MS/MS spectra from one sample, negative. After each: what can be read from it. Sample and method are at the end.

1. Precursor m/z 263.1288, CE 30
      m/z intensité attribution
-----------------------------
  193.124     100.0 C12H17O2- (loss of C3H2O2)
   59.014      53.9 C2H3O2-
  263.132      32.8
  134.037      32.0 C8H6O2-•
  116.051      30.4
  175.114      23.1 C12H15O- (loss of C3H4O3)
   93.898      19.3
  124.053      18.5 C7H8O2-•
  180.161      18.2
   64.008      16.4
  123.044      15.1
  166.809      14.9
  191.209      13.6
-> The ion is C15H19O4-. (p = 0.98). Observed at 53 s.

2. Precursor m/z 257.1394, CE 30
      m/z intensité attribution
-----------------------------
  257.141     100.0 C13H21O5- (precursor)
  153.092      55.0 C9H13O2-
   59.014      53.8 C2H3O2-
   87.009      41.8 C3H3O3-
  213.110      35.3
   57.035      34.9  C3H5O-
  117.940      33.4
  137.058      28.6
  169.959      25.8
-> The ion is C13H21O5-. (p = 1.00). Observed at 53 s.

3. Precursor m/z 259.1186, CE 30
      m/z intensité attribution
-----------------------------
   87.009     100.0 C3H3O3-
  259.120      93.0 C12H19O6- (precursor)
   59.014      65.9 C2H3O2-
  116.051      27.0
   57.035      22.4  C3H5O-
  111.081      21.1 C7H11O-
   73.030      20.8 C3H5O2-
   95.050      19.4  C6H7O-
   94.047      19.4
-> The ion is C12H19O6-. (p = 1.00). Observed at 54 s.

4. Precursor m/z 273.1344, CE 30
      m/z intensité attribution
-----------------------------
   59.014     100.0 C2H3O2-
  213.077      95.8 C10H13O5- (loss of C3H8O)
  273.136      80.7 C13H21O6- (precursor)
   87.009      44.2 C3H3O3-
  169.087      30.8 C9H13O3-
  134.125      19.1
   87.046      17.9 C4H7O2-
  198.033      17.2
-> The ion is C13H21O6-. (p = 1.00). Observed at 54 s.

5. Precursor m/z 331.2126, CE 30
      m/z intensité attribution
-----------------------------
   59.014     100.0 C2H3O2-
  331.215       8.5 C17H31O6- (precursor)
  271.192       6.7 C15H27O4- (loss of C2H4O2)
   87.009       6.2 C3H3O3-
  239.023       5.6
  238.124       5.2
  253.107       5.2
-> The ion is C17H31O6-. (p = 0.91). Observed at 54 s.

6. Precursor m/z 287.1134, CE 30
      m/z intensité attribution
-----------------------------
   59.014     100.0 C2H3O2-
  287.114      17.7 C13H19O7- (precursor)
  129.092      13.5 C7H13O2-
  248.924       9.7
  193.145       8.5
   87.046       7.3 C4H7O2-
-> The ion is C13H19O7-. (p = 0.93). Observed at 55 s.

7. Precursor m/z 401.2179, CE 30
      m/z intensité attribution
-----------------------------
   59.014     100.0 C2H3O2-
   89.025      36.6 C3H5O3-
  214.979      15.8
  365.654      15.4
   63.026      14.9
  112.986      14.6
  361.896      13.5
-> The ion is C20H33O8-. (p = 0.96). Observed at 55 s.

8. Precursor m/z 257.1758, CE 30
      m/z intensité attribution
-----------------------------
  257.177     100.0 C14H25O4- (precursor)
   87.009      72.7 C3H3O3-
  153.092      48.8 C9H13O2-
  213.113      42.4 C11H17O4- (loss of C3H8)
  155.071      40.1 C8H11O3-
   85.030      36.6 C4H5O2-
-> The ion is C14H25O4-. (p = 0.95). Observed at 55 s.

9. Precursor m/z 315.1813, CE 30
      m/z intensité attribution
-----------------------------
   59.014     100.0 C2H3O2-
  315.183      13.8 C16H27O6- (precursor)
   87.009      12.1 C3H3O3-
-> The ion is C16H27O6-. (p = 0.99). Observed at 55 s.

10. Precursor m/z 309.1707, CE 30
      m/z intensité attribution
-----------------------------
   99.009     100.0 C4H3O3-
  209.155      98.9 C13H21O2-
  309.171      47.3 C17H25O5- (precursor)
  179.107      20.2 C11H15O2-
   59.014      17.8 C2H3O2-
  265.180      15.6
  264.168      12.4
-> Ion formula probably C17H25O5-. (p = 0.54). Observed at 56 s.

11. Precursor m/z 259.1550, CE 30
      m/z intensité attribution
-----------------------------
   87.009     100.0 C3H3O3-
   59.014      55.7 C2H3O2-
  259.155      45.3 C13H23O5- (precursor)
  143.072      24.8 C7H11O3-
   99.045      20.4 C5H7O2-
   97.067      17.3  C6H9O-
  113.062      17.2 C6H9O2-
  111.082      16.6 C7H11O-
  145.977      15.1
  101.093      14.0
   69.951      13.5
-> The ion is C13H23O5-. (p = 1.00). Observed at 56 s.

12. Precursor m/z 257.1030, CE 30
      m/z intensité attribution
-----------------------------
  257.104     100.0 C12H17O6- (precursor)
  153.092      53.4 C9H13O2-
   57.035      46.3  C3H5O-
   59.014      45.2 C2H3O2-
  213.113      41.8 C11H17O4- (loss of CO2)
   87.009      36.5 C3H3O3-
   83.050      32.9  C5H7O-
  100.937      31.6
  213.186      25.0
-> The ion is C12H17O6-. (p = 0.99). Observed at 57 s.

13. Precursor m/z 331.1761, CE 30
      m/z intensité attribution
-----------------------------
   59.014     100.0 C2H3O2-
  331.180      14.9 C16H27O7- (precursor)
  271.119      14.5 C13H19O6- (loss of C3H8O)
  249.153       9.2
   87.009       8.1 C3H3O3-
  174.029       6.8
   50.060       6.6
-> The ion is C16H27O7-. (p = 0.98). Observed at 58 s.

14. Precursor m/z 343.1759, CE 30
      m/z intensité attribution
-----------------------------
   59.014     100.0 C2H3O2-
  167.056      21.8 C5H11O6-
  195.053      18.4
  221.857      18.2
   68.058      17.7
-> The ion is C17H27O7-. (p = 0.93). Observed at 58 s.

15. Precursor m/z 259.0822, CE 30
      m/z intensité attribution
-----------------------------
   59.014     100.0 C2H3O2-
   87.009      94.1 C3H3O3-
   73.030      39.3 C3H5O2-
  143.072      36.2 C7H11O3-
  234.963      25.3
  177.191      21.8
-> The ion is C11H15O7-. (p = 0.99). Observed at 58 s.

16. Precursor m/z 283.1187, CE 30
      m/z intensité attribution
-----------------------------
   59.014     100.0 C2H3O2-
  201.026      75.8
   83.050      71.7  C5H7O-
  265.181      61.2
   99.045      46.2 C5H7O2-
   57.035      43.6  C3H5O-
-> The ion is C14H19O6-. This ion alone may not settle the call. (p = 0.90). Observed at 59 s.

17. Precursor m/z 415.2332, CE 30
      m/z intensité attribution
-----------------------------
   59.014     100.0 C2H3O2-
  143.071      25.4 C7H11O3-
   81.093      14.9
   87.009      13.8 C3H3O3-
   78.056      11.9
   99.115      11.8
  406.745      11.7
   55.007      11.4
   57.035      11.0  C3H5O-
   56.922       9.9
-> The ion is C21H35O8-. (p = 0.98). Observed at 60 s.

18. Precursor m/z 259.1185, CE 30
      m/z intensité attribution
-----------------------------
  259.119     100.0 C12H19O6- (precursor)
   87.009      74.4 C3H3O3-
   59.014      46.5 C2H3O2-
   73.030      17.9 C3H5O2-
  188.174      13.5
-> The ion is C12H19O6-. (p = 0.99). Observed at 60 s.

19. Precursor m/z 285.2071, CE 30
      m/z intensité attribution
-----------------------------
  285.206     100.0 C16H29O4- (precursor)
   59.014      66.3 C2H3O2-
   87.009      17.5 C3H3O3-
-> The ion is C16H29O4-. (p = 0.99). Observed at 61 s.

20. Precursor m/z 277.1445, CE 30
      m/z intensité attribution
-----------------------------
  205.160     100.0 C14H21O- (loss of C2O3)
  233.154      62.4 C15H21O2- (loss of CO2)
  277.145      45.4 C16H21O4- (precursor)
   59.014      24.8 C2H3O2-
  243.073      12.7
  133.827       9.5
-> Ion C16H21O4-, likely [M-H]- of C16H22O4; structure open. (p = 0.94). Observed at 61 s.
Ranked candidates for C16H22O4 [M-H]-: CC1(C)CCCC2(C)C3C(=CCC12)C(=O)OC3OC=O 0.12; Octyl hydrogen phthalate, CCCCCCCCOC(=O)c1ccccc1C(=O)O 0.03; CC1=C(C(=O)C(=O)O)C(C)(C=O)CC2CC(C)(C)CC12 0.03; not listed 0.82

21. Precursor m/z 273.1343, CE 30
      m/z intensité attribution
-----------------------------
  273.136     100.0 C13H21O6- (precursor)
  213.077      89.6 C10H13O5- (loss of C3H8O)
   59.014      75.6 C2H3O2-
  115.077      36.2 C6H11O2-
   87.009      27.8 C3H3O3-
  229.159      24.4
  203.128      17.4
  129.092      17.3 C7H13O2-
   79.904      16.2
-> The ion is C13H21O6-. (p = 0.99). Observed at 62 s.

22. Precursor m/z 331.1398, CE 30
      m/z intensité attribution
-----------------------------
   59.014     100.0 C2H3O2-
  271.120      15.4
   87.009      14.3 C3H3O3-
  113.061      11.9 C6H9O2-
   97.066      10.8  C6H9O-
   98.063       8.4
-> The ion is C15H23O8-. (p = 0.99). Observed at 62 s.

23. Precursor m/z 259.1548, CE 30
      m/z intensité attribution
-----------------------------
   87.009     100.0 C3H3O3-
   59.014      70.9 C2H3O2-
  259.153      20.6 C13H23O5- (precursor)
   99.045      17.2 C5H7O2-
   57.035      16.2  C3H5O-
   73.029      15.0 C3H5O2-
   72.061      14.1
-> The ion is C13H23O5-. (p = 1.00). Observed at 62 s.

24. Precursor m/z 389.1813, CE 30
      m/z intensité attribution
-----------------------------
   59.014     100.0 C2H3O2-
   87.009      32.0 C3H3O3-
   99.045      18.9 C5H7O2-
   81.953      13.0
-> The ion is C18H29O9-. (p = 0.98). Observed at 64 s.

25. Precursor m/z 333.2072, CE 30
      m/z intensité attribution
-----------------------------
   59.014     100.0 C2H3O2-
   87.009      43.9 C3H3O3-
  333.205      34.0 C20H29O4- (precursor)
   57.035      19.5  C3H5O-
  242.775      13.8
-> The ion is C20H29O4-. (p = 0.99). Observed at 64 s.

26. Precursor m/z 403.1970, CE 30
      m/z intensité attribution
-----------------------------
   59.014     100.0 C2H3O2-
  403.199      37.5 C19H31O9- (precursor)
  113.062      30.7 C6H9O2-
   87.009      29.2 C3H3O3-
  346.201      22.9
  381.255      22.9
  153.925      21.3
   52.987      19.8
-> The ion is C19H31O9-. (p = 0.96). Observed at 64 s.

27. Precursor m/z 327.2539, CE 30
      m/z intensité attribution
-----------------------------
  327.255     100.0 C19H35O4- (precursor)
   59.014      56.3 C2H3O2-
  309.244      29.3 C19H33O3- (loss of H2O)
   87.010      16.3 C3H3O3-
-> The ion is C19H35O4-. (p = 0.99). Observed at 64 s.

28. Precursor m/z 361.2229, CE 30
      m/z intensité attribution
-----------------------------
   59.014     100.0 C2H3O2-
   73.029      30.6 C3H5O2-
  153.092      21.7 C9H13O2-
-> The ion is C18H33O7-. (p = 0.96). Observed at 66 s.

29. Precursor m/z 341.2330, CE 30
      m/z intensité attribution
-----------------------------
   59.014     100.0 C2H3O2-
  341.232      89.8 C19H33O5- (precursor)
   87.009      53.9 C3H3O3-
  260.263      42.2
  264.935      36.2
-> The ion is C19H33O5-. (p = 0.96). Observed at 66 s.

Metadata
Organism or sample type: Caenorhabditis elegans
Mass spectrometer: Thermo Orbitrap ID-X Tribrid
Genotype: wild type
Material: whole worms (day 1 adults)
Time: day 1 adult
Method: negative mode lipidomics, C18
Medium: NGM plates with OP50, 51 mM NaCl
This injection: chromatography: Reversed phase; Thermo Accucore Vanquish C18+ UHPLC (100 x 2.1mm, 1.5um)
Dataset: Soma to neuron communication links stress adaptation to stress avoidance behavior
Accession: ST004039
